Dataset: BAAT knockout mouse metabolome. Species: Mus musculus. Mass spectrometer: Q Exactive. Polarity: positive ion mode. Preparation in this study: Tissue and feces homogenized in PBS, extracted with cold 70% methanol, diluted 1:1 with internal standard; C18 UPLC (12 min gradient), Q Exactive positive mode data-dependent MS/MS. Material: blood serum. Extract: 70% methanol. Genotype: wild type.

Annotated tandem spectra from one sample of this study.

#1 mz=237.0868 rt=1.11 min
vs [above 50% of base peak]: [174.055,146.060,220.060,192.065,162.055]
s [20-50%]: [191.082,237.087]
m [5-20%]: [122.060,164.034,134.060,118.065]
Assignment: Ion C11H13N2O4+, likely [M+H]+ of C11H12N2O4; structure open.
Peak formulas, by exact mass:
- 118.065 = C8H8N+
- 122.060 = C7H8NO+
- 134.060 = C8H8NO+
- 146.060 = C9H8NO+ (loss of C2H5NO3)
- 162.055 = C9H8NO2+ (loss of C2H5NO2)
- 164.034 = C8H6NO3+ (loss of C3H7NO)
- 174.055 = C10H8NO2+ (loss of CH5NO2)
- 191.082 = C10H11N2O2+ (loss of CH2O2)
- 192.065 = C10H10NO3+ (loss of CH3NO)
- 220.060 = C11H10NO4+ (loss of NH3)
- 237.087 = C11H13N2O4+ precursor
Structure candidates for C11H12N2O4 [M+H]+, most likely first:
- Formylkynurenine, NC(CC(=O)c1ccccc1NC=O)C(=O)O 0.23
- NC(CC1C(=O)Nc2ccc(O)cc21)C(=O)O (in silico) 0.04
- not listed 0.73

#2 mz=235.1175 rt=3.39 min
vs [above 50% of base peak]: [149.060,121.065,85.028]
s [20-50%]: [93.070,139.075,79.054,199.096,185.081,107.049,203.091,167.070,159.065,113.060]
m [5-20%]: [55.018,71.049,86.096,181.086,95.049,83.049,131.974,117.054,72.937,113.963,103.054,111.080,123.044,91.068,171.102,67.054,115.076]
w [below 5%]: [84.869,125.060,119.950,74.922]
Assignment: Ion C10H19O6+, likely [M+H]+ of C10H18O6; structure open.
Peak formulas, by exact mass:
- 55.018 = C3H3O+
- 67.054 = C5H7+
- 71.049 = C4H7O+
- 79.054 = C6H7+
- 83.049 = C5H7O+
- 85.028 = C4H5O2+
- 93.070 = C7H9+
- 95.049 = C6H7O+
- 103.054 = C8H7+
- 107.049 = C7H7O+
- 111.080 = C7H11O+
- 113.060 = C6H9O2+
- 115.076 = C6H11O2+
- 117.054 = C5H9O3+
- 121.065 = C8H9O+
- 123.044 = C7H7O2+
- 125.060 = C7H9O2+
- 139.075 = C8H11O2+ (loss of C2H8O4)
- 149.060 = C9H9O2+ (loss of CH10O4)
- 159.065 = C7H11O4+ (loss of C3H8O2)
- 167.070 = C9H11O3+ (loss of CH8O3)
- 171.102 = C9H15O3+ (loss of CH2O2 + H2O)
- 181.086 = C10H13O3+ (loss of 3 H2O)
- 185.081 = C9H13O4+ (loss of CH6O2)
- 199.096 = C10H15O4+ (loss of 2 H2O)
- 203.091 = C9H15O5+ (loss of CH4O)

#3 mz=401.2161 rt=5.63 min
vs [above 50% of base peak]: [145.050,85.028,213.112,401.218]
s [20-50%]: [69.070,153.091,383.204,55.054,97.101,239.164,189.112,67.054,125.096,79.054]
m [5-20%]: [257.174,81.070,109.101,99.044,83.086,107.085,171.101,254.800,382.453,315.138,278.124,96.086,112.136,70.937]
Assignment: Tentative composition C20H33O8+.
Peak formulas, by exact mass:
- 55.054 = C4H7+
- 67.054 = C5H7+
- 69.070 = C5H9+
- 79.054 = C6H7+
- 81.070 = C6H9+
- 83.086 = C6H11+
- 85.028 = C4H5O2+
- 97.101 = C7H13+
- 99.044 = C5H7O2+
- 107.085 = C8H11+
- 109.101 = C8H13+
- 125.096 = C8H13O+
- 145.050 = C6H9O4+
- 153.091 = C9H13O2+
- 171.101 = C9H15O3+
- 189.112 = C9H17O4+
- 213.112 = C11H17O4+
- 239.164 = C14H23O3+
- 257.174 = C14H25O4+
- 401.218 = C20H33O8+ precursor

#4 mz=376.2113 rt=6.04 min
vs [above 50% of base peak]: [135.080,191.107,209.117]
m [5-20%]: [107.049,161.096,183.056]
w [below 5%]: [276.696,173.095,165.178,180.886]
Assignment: Level 2: Bisphenol A (2,3-dihydroxypropyl) glycidyl ether | C21H26O5 | [M+NH4]+ | CC(C)(c1ccc(OCC(O)CO)cc1)c1ccc(OCC2CO2)cc1 Regioisomers cannot be ruled out by MS2.
Peak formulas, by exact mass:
- 135.080 = C9H11O+
- 161.096 = C11H13O+
- 173.095 = C12H13O+
- 191.107 = C12H15O2+ (*C(C)(C)c1ccc(OCC2CO2)cc1)
- 209.117 = C12H17O3+ (*C(C)(C)c1ccc(OCC(O)CO)cc1)

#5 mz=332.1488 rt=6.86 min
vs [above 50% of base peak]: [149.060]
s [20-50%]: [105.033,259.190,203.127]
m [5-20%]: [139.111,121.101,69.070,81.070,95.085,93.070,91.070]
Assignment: Composition C18H22NO5+; not identified further. Class: Benzene and substituted derivatives.
Peak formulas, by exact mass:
- 69.070 = C5H9+
- 81.070 = C6H9+
- 93.070 = C7H9+
- 95.085 = C7H11+
- 105.033 = C7H5O+
- 121.101 = C9H13+
- 139.111 = C9H15O+
- 149.060 = C9H9O2+

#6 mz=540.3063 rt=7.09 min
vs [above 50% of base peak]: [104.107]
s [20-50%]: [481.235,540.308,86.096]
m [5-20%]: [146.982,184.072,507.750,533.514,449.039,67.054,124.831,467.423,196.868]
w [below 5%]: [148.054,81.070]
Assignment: Composition C26H48NNaO7P+; not identified further. Class: Glycerophospholipids. Another ion of the same compound would help confirm this.
Peak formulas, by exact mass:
- 67.054 = C5H7+
- 81.070 = C6H9+
- 86.096 = C5H12N+
- 104.107 = C5H14NO+
- 146.982 = C2H5NaO4P+
- 540.308 = C26H48NNaO7P+ precursor

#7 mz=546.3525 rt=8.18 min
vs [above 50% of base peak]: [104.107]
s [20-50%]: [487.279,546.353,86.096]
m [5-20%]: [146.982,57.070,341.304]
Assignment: Composition C26H54NNaO7P+; not identified further. Class: Glycerophospholipids.
Peak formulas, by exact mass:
- 57.070 = C4H9+
- 86.096 = C5H12N+
- 104.107 = C5H14NO+
- 146.982 = C2H5NaO4P+
- 341.304 = C21H41O3+
- 487.279 = C23H45NaO7P+ (loss of C3H9N)
- 546.353 = C26H54NNaO7P+ precursor

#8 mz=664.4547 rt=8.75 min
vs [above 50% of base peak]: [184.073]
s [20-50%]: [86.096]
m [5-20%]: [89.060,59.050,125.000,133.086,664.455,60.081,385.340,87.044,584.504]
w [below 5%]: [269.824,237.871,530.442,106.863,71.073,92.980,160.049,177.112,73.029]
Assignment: Composition C34H67NO9P+; not identified further.
Peak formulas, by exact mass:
- 59.050 = C3H7O+
- 60.081 = C3H10N+
- 73.029 = C3H5O2+
- 86.096 = C5H12N+
- 87.044 = C4H7O2+
- 125.000 = C2H6O4P+
- 184.073 = C5H15NO4P+
- 530.442 = C30H60NO6+
- 664.455 = C34H67NO9P+ precursor

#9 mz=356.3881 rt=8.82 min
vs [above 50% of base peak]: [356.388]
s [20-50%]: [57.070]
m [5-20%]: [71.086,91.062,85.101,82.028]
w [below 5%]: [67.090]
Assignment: Composition C23H50NO+; not identified further.
Peak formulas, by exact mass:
- 57.070 = C4H9+
- 71.086 = C5H11+
- 85.101 = C6H13+
- 356.388 = C23H50NO+ precursor
